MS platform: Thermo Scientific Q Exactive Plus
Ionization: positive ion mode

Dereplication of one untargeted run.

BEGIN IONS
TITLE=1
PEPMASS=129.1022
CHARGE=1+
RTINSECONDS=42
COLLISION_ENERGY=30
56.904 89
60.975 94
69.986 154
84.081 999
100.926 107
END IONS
Composition C6H13N2O+; not identified further. Possibly formed in the source.
Assigned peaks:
- 84.081 = C5H10N+ loss of CH3NO

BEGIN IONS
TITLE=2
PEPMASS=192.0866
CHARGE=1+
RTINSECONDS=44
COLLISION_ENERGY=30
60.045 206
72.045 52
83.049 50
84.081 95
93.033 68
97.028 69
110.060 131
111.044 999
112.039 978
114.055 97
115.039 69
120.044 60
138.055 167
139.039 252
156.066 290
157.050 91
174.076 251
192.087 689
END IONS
Likely formula C7H13NO5 ([M+H]+, ion C7H14NO5+).
Structure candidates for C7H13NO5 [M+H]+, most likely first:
- 1,3,4,5-tetrahydroxycyclohexane-1-carboxamide, NC(=O)C1(O)CC(O)C(O)C(O)C1 0.06
- 3-amino-1,4,5-trihydroxycyclohexane-1-carboxylic acid, NC1CC(O)(C(=O)O)CC(O)C1O (in silico) 0.04
- not listed 0.90
Assigned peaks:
- 192.087 = C7H14NO5+ precursor
- 174.076 = C7H12NO4+ loss of H2O
- 157.050 = C7H9O4+ loss of H2O + NH3
- 156.066 = C7H10NO3+ loss of 2 H2O
- 139.039 = C7H7O3+ loss of 2 H2O + NH3
- 138.055 = C7H8NO2+ loss of 3 H2O
- 120.044 = C7H6NO+ loss of H8O4
- 115.039 = C5H7O3+ loss of C2H7NO2
- 114.055 = C5H8NO2+ loss of C2H6O3
- 112.039 = C5H6NO2+ loss of C2H8O3
- 111.044 = C6H7O2+ loss of CH7NO3
- 110.060 = C6H8NO+ loss of CH6O4
- 97.028 = C5H5O2+ loss of C2H9NO3
- 93.033 = C6H5O+ loss of CH9NO4
- 84.081 = C5H10N+
- 83.049 = C5H7O+
- 72.045 = C3H6NO+
- 60.045 = C2H6NO+

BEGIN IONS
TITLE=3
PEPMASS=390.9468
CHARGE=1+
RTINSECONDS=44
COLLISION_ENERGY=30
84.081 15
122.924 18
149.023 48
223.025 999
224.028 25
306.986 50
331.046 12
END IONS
No confident match or formula.
